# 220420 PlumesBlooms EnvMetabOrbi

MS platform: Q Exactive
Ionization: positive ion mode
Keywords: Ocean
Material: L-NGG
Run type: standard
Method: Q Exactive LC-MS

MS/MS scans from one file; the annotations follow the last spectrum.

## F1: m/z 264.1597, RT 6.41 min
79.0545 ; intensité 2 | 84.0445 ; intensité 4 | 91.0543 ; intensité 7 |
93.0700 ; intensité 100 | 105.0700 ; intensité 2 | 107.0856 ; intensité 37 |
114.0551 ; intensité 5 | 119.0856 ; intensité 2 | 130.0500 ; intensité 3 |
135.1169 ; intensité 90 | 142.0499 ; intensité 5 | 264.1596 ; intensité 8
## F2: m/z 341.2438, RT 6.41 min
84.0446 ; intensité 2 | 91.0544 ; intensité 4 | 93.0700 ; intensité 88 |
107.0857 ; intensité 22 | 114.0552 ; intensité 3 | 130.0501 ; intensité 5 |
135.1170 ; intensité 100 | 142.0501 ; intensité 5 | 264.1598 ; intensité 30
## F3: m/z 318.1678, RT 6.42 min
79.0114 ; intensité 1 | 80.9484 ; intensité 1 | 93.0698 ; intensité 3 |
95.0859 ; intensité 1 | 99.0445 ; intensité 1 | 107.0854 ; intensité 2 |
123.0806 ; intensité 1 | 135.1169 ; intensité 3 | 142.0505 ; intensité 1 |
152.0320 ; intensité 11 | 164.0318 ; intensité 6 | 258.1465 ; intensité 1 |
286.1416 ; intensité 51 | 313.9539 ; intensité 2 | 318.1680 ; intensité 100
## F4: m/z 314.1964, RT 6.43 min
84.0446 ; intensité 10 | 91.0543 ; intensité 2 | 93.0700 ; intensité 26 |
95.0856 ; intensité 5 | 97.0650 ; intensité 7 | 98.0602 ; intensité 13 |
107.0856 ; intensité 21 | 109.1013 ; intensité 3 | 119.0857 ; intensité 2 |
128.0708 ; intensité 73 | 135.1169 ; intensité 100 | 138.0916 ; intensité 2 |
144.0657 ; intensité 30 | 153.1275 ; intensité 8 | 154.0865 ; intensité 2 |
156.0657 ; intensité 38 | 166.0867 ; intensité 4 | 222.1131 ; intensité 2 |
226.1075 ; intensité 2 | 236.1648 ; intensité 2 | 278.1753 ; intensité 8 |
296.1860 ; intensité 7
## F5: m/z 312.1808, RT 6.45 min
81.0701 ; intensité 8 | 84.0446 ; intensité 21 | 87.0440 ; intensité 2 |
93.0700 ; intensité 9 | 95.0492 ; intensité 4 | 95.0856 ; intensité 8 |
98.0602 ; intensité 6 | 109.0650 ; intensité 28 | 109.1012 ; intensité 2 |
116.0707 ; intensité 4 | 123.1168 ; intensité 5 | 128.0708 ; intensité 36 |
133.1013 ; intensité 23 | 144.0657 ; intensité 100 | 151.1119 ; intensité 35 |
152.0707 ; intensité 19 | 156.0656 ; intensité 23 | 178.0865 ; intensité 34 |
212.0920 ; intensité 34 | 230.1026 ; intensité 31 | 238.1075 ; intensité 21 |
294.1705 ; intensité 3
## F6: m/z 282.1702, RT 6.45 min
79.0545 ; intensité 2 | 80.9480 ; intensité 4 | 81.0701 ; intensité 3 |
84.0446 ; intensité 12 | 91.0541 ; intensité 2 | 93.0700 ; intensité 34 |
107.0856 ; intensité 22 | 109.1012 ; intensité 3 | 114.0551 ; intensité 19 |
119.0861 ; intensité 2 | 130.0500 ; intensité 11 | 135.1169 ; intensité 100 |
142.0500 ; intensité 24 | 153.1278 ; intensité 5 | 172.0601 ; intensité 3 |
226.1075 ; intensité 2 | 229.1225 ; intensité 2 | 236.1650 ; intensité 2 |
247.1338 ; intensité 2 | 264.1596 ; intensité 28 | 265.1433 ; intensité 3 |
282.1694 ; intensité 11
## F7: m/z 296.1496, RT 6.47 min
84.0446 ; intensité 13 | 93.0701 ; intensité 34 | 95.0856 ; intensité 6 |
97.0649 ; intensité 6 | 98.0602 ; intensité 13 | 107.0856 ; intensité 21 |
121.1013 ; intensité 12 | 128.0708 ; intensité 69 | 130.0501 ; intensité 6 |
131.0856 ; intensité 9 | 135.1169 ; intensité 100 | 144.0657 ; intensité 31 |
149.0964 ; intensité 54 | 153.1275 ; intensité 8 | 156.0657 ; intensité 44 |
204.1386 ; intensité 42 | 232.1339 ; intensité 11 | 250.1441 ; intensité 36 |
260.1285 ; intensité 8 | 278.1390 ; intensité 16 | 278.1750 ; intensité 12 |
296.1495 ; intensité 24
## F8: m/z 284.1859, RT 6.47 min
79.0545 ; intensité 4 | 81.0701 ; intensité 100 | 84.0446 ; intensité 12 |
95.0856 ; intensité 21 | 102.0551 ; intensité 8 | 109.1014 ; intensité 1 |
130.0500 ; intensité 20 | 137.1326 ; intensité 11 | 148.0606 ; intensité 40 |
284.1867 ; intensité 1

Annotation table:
F1 (264.1597): The ion is C15H22NO3+. (p = 1.00).
Assigned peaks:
91.0543 C7H7+
93.0700 C7H9+
107.0856 C8H11+
114.0551 C5H8NO2+
135.1169 C10H15+
264.1596 C15H22NO3+ (precursor)
F2 (341.2438): Ion formula probably C18H33N2O4+. (p = 0.81).
Assigned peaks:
91.0544 C7H7+
93.0700 C7H9+
107.0857 C8H11+
135.1170 C10H15+
264.1598 C15H22NO3+
F3 (318.1678): The ion is C16H25NNaO4+. Another ion of the same compound would help confirm this.
Assigned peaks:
93.0698 C7H9+
107.0854 C8H11+
135.1169 C10H15+
152.0320 C5H7NNaO3+
164.0318 C6H7NNaO3+
286.1416 C15H21NNaO3+
318.1680 C16H25NNaO4+ (precursor)
F4 (314.1964): Ion C16H28NO5+, likely [M+H]+ of C16H27NO5; structure open. (p = 0.93).
Assigned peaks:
84.0446 C4H6NO+
93.0700 C7H9+
95.0856 C7H11+
97.0650 C6H9O+
98.0602 C5H8NO+
107.0856 C8H11+
128.0708 C6H10NO2+
135.1169 C10H15+
144.0657 C6H10NO3+
153.1275 C10H17O+
156.0657 C7H10NO3+
166.0867 C9H12NO2+
278.1753 C16H24NO3+
296.1860 C16H26NO4+
F5 (312.1808): The ion is C16H26NO5+. (p = 1.00).
Assigned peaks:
81.0701 C6H9+
84.0446 C4H6NO+
93.0700 C7H9+
95.0492 C6H7O+
95.0856 C7H11+
98.0602 C5H8NO+
109.0650 C7H9O+
123.1168 C9H15+
128.0708 C6H10NO2+
133.1013 C10H13+
144.0657 C6H10NO3+
151.1119 C10H15O+
152.0707 C8H10NO2+
156.0656 C7H10NO3+
178.0865 C10H12NO2+
212.0920 C10H14NO4+
230.1026 C10H16NO5+
238.1075 C12H16NO4+
F6 (282.1702): The ion is C15H24NO4+. (p = 1.00).
Assigned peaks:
84.0446 C4H6NO+
93.0700 C7H9+
107.0856 C8H11+
114.0551 C5H8NO2+
135.1169 C10H15+
153.1278 C10H17O+
264.1596 C15H22NO3+
282.1694 C15H24NO4+ (precursor)
F7 (296.1496): The ion is C15H22NO5+. (p = 0.99).
Assigned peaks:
84.0446 C4H6NO+
93.0701 C7H9+
95.0856 C7H11+
97.0649 C6H9O+
98.0602 C5H8NO+
107.0856 C8H11+
121.1013 C9H13+
128.0708 C6H10NO2+
131.0856 C10H11+
135.1169 C10H15+
144.0657 C6H10NO3+
149.0964 C10H13O+
153.1275 C10H17O+
156.0657 C7H10NO3+
204.1386 C13H18NO+
232.1339 C14H18NO2+
250.1441 C14H20NO3+
260.1285 C15H18NO3+
278.1390 C15H20NO4+
296.1495 C15H22NO5+ (precursor)
F8 (284.1859): Putatively N-geranyl-L-glutamic acid (C15H26NO4, [M]+): CC(C)=CCCC(C)=CC[NH2+]C(CCC(=O)O)C(=O)O Stereochemistry is not determined.
Assigned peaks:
79.0545 C6H7+
81.0701 C6H9+
84.0446 C4H6NO+
95.0856 C7H11+
102.0551 C4H8NO2+
109.1014 C8H13+
137.1326 C10H17+
148.0606 C5H10NO4+
284.1867 C15H26NO4+ (precursor)
